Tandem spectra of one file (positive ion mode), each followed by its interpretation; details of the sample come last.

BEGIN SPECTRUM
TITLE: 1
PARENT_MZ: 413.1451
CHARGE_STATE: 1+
111.044 3 | 153.057 4 |
233.081 4 | 247.097 5 (C14H15O4+ (loss of C5H10O6)) |
263.092 100 (C14H15O5+ (loss of C5H10O5)) | 264.096 18 |
275.089 5 | 289.109 18 (C16H17O5+ (loss of C3H8O5)) |
290.110 3 | 293.103 58 (C15H17O6+ (loss of C4H8O4)) |
294.106 9 | 303.122 15 |
317.102 28 (C17H17O6+ (loss of C2H8O4)) | 318.108 7 |
329.102 11 | 331.119 4 (C18H19O6+ (loss of CH6O4)) |
341.102 14 | 342.105 4 |
347.113 4 (C18H19O7+ (loss of CH6O3)) | 359.113 12 (C19H19O7+ (loss of 3 H2O)) |
360.117 4 | 377.121 7
END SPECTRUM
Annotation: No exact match. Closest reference: Isobiflorin, Cc1cc(=O)c2c(O)cc(O)c(C3OC(CO)C(O)C(O)C3O)c2o1 ([M+H]+ 355.1024), shifted by +58.0419 (+C3H6O). Likely C19H24O10, observed as [M+H]+. The scaffold is a hypothesis. RT 3.3 min.

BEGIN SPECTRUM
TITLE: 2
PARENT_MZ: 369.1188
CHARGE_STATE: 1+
203.071 6 (C12H11O3+ (loss of C5H10O6)) | 207.067 5 (C11H11O4+ (loss of C6H10O5)) |
217.090 4 | 219.066 100 (C12H11O4+ (loss of C5H10O5)) |
220.069 16 | 231.065 14 (C13H11O4+ (loss of C4H10O5)) |
232.072 5 | 233.082 5 (C13H13O4+ (loss of C4H8O5)) |
245.081 23 (C14H13O4+ (loss of C3H8O5)) | 246.085 7 |
247.058 4 | 249.076 81 (C13H13O5+ (loss of C4H8O4)) |
250.079 12 | 259.097 23 (C15H15O4+ (loss of C2H6O5)) |
269.083 6 | 273.075 26 (C15H13O5+ (loss of C2H8O4)) |
274.082 5 | 285.079 16 |
287.096 5 | 297.075 7 (C17H13O5+ (loss of H8O4)) |
315.091 12 | 333.095 10
END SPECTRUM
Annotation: Ion C17H21O9+, likely [M+H]+ of C17H20O9; structure open. RT 3.5 min.

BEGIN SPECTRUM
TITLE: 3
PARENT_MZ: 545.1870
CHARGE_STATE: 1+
221.083 4 | 233.081 69 (C13H13O4+) |
234.086 10 | 245.079 4 |
259.096 5 (C15H15O4+) | 263.092 100 (C14H15O5+) |
264.096 17 | 273.113 9 (C16H17O4+) |
287.092 57 (C16H15O5+) | 288.094 11 |
299.091 11 (C17H15O5+) | 301.108 4 (C17H17O5+) |
311.092 12 | 317.104 26 (C17H17O6+) |
318.103 5 | 329.103 33 |
330.105 6 | 347.114 32 (C18H19O7+ (loss of C6H14O7)) |
348.120 8 | 365.124 23 (C18H21O8+ (loss of C6H12O6)) |
366.127 4 | 383.130 6
END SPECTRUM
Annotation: Ion C24H33O14+, likely [M+H]+ of C24H32O14; structure open. RT 3.5 min.

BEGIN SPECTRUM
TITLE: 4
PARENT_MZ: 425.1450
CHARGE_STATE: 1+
205.051 39 (C11H9O4+) | 206.055 10 |
219.067 10 (C12H11O4+) | 233.045 9 (C12H9O5+ (loss of C8H16O5)) |
235.060 62 (C12H11O5+ (loss of C8H14O5)) | 245.079 13 |
259.061 21 (C14H11O5+ (loss of C6H14O5)) | 273.076 11 (C15H13O5+ (loss of C5H12O5)) |
275.093 45 (C15H15O5+ (loss of C5H10O5)) | 276.097 10 |
301.069 15 | 305.102 100 (C16H17O6+ (loss of C4H8O4)) |
306.109 15 | 319.083 19 (C16H15O7+ (loss of C4H10O3)) |
329.099 21 | 337.096 11 |
359.113 15 (C19H19O7+ (loss of CH6O3)) | 371.110 10 |
389.124 39 (C20H21O8+ (loss of 2 H2O)) | 407.134 23 (C20H23O9+ (loss of H2O)) |
408.137 9 | 425.147 20 (precursor)
END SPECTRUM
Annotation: Ion C20H25O10+, likely [M+H]+ of C20H24O10; structure open. RT 3.6 min.

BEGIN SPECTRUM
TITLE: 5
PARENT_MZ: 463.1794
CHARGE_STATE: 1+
85.026 2 | 136.079 3 |
149.024 9 (C8H5O3+) | 153.018 4 (C7H5O4+) |
153.094 2 | 185.044 16 |
186.044 3 | 203.055 27 |
231.066 12 (C13H11O4+) | 240.077 2 |
241.048 4 | 247.085 2 |
259.059 12 | 260.066 4 |
298.116 3 | 301.127 100 (C12H22NaO7+ (loss of C6H10O5)) |
302.129 10 | 303.051 11 |
304.054 3 | 319.139 3 |
359.103 3 | 463.180 45 (precursor)
END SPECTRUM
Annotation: Ion C18H32NaO12+, likely [M+Na]+ of C18H32O12; structure open. RT 3.7 min.

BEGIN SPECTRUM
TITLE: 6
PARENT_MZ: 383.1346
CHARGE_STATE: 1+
217.087 7 (C13H13O3+ (loss of C5H10O6)) | 221.080 5 (C12H13O4+ (loss of C6H10O5)) |
233.081 100 (C13H13O4+ (loss of C5H10O5)) | 234.086 18 |
245.081 13 (C14H13O4+ (loss of C4H10O5)) | 247.099 4 |
257.083 4 | 259.097 20 (C15H15O4+ (loss of C3H8O5)) |
263.092 100 (C14H15O5+ (loss of C4H8O4)) | 264.096 15 |
273.113 18 (C16H17O4+ (loss of C2H6O5)) | 274.116 4 |
283.096 5 (C17H15O4+ (loss of CH8O5)) | 287.092 27 (C16H15O5+ (loss of C2H8O4)) |
288.094 4 | 299.093 19 (C17H15O5+ (loss of CH8O4)) |
300.096 4 | 301.110 4 |
311.092 12 (C18H15O5+ (loss of H8O4)) | 317.103 5 (C17H17O6+ (loss of CH6O3)) |
329.104 14 (C18H17O6+ (loss of 3 H2O)) | 347.114 5 (C18H19O7+ (loss of 2 H2O))
END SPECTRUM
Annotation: Ion C18H23O9+, likely [M+H]+ of C18H22O9; structure open. Class: Organooxygen compounds. RT 4.0 min.
Structure candidates for C18H22O9 [M+H]+, most likely first: CC(C)c1cc(=O)c2c(O)cc(O)c(C3OC(CO)C(O)C(O)C3O)c2o1, p=0.10; CC(C)c1cc(=O)c2c(O)c(C3OC(CO)C(O)C(O)C3O)c(O)cc2o1, p=0.04; not listed, p=0.86

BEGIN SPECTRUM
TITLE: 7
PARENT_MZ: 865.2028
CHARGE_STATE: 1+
153.019 100 (C7H5O4+) | 154.023 7 |
171.029 8 (C7H7O5+) | 181.051 8 (C9H9O4+) |
223.098 25 | 224.101 3 |
297.061 12 (C13H13O8+) | 315.071 12 (C13H15O9+) |
316.075 2 | 381.119 3 |
399.132 3 | 533.129 2 |
551.141 3
END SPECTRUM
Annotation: The ion is C38H41O23+. RT 4.3 min.

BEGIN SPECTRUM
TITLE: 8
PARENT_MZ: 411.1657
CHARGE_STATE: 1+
231.103 6 (C14H15O3+ (loss of C6H12O6)) | 249.112 3 |
261.113 100 (C15H17O4+ (loss of C5H10O5)) | 262.116 19 |
273.111 4 | 275.128 3 |
286.120 2 | 287.128 21 (C17H19O4+ (loss of C3H8O5)) |
288.132 4 | 291.123 59 (C16H19O5+ (loss of C4H8O4)) |
292.127 11 | 301.145 19 (C18H21O4+ (loss of C2H6O5)) |
302.149 4 | 315.123 25 (C18H19O5+ (loss of C2H8O4)) |
316.128 6 | 327.123 10 (C19H19O5+ (loss of CH8O4)) |
329.139 4 (C19H21O5+ (loss of CH6O4)) | 339.124 13 (C20H19O5+ (loss of H8O4)) |
340.128 3 | 345.134 4 (C19H21O6+ (loss of CH6O3)) |
357.134 13 (C20H21O6+ (loss of 3 H2O)) | 375.144 9 (C20H23O7+ (loss of 2 H2O))
END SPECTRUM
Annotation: Ion C20H27O9+, likely [M+H]+ of C20H26O9; structure open. RT 4.4 min.
Structure candidates for C20H26O9 [M+H]+, most likely first: CCC(C)c1cc(=O)c2c(O)c(C3OC(CO)C(O)C(O)C3O)c(OC)cc2o1 (in silico), p=0.12; COc1cc2oc(CC(C)O)cc(=O)c2c(C)c1C1OC(CO)C(O)C(O)C1O, p=0.03; not listed, p=0.85

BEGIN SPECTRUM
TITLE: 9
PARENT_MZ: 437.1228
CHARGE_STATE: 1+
123.044 52 (C7H7O2+) | 124.047 4 |
139.040 100 (C7H7O3+) | 147.044 38 (C9H7O2+) |
151.038 11 | 153.017 4 |
207.065 4 | 273.077 25 (C15H13O5+ (loss of C9H8O3)) |
273.109 5
END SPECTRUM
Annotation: Ion C24H21O8+, likely [M+H]+ of C24H20O8; structure open. Class: Flavonoids. RT 4.5 min.
Structure candidates for C24H20O8 [M+H]+, most likely first: O=C(C=Cc1ccc(O)cc1)OC1Cc2c(O)cc(O)cc2OC1c1ccc(O)c(O)c1 (in silico), p=0.20; not listed, p=0.80

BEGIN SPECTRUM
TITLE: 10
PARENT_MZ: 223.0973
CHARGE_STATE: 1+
83.012 3 | 125.060 4 |
135.046 3 | 137.023 2 |
137.061 3 | 139.041 4 |
151.039 4 | 153.056 19 (C8H9O3+ (loss of C4H6O)) |
155.034 5 (C7H7O4+ (loss of C5H8)) | 179.034 48 (C9H7O4+ (loss of C3H8)) |
180.039 4 | 181.050 100 (C9H9O4+ (loss of C3H6)) |
182.052 5 | 197.046 5
END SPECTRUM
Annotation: Ion C12H15O4+, likely [M+H]+ of C12H14O4; structure open. RT 4.7 min.

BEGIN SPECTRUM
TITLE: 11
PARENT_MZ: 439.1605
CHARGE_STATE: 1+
234.090 6 | 235.096 9 |
247.097 84 (C14H15O4+ (loss of C7H12O6)) | 248.100 15 |
261.112 7 (C15H17O4+ (loss of C6H10O6)) | 269.123 5 (C10H21O8+ (loss of C11H6O2)) |
272.105 5 | 273.113 28 (C16H17O4+ (loss of C5H10O6)) |
274.112 8 | 277.108 100 (C15H17O5+ (loss of C6H10O5)) |
278.113 18 | 287.129 50 (C17H19O4+ (loss of C4H8O6)) |
288.132 8 | 297.115 10 |
301.108 26 (C17H17O5+ (loss of C4H10O5)) | 302.112 5 |
315.123 18 (C18H19O5+ (loss of C3H8O5)) | 325.110 15 |
343.118 100 (C19H19O6+ (loss of C2H8O4)) | 344.123 21 |
361.133 8 | 403.144 10
END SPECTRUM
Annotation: Ion C21H27O10+, likely [M+H]+ of C21H26O10; structure open. RT 4.7 min.

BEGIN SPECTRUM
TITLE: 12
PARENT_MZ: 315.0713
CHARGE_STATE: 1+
97.027 3 | 105.035 17 |
106.036 5 | 127.040 4 |
143.036 3 | 149.060 62 (C9H9O2+ (loss of C4H6O7)) |
150.063 9 | 153.019 100 (C7H5O4+ (loss of C6H10O5)) |
154.023 4 | 270.986 4 |
313.036 4
END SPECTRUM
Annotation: The ion is C13H15O9+. RT 4.7 min.

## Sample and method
Source given for the study: food metagenome
Acquired on: maXis
Preparation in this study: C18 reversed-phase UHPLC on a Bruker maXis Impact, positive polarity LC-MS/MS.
Sample: setting: food; material: strawberry guava; method: maXis Impact C18 RP-UHPLC positive mode
Data set: GFOP CMI workshop test data
Tags: CMI workshop
Repository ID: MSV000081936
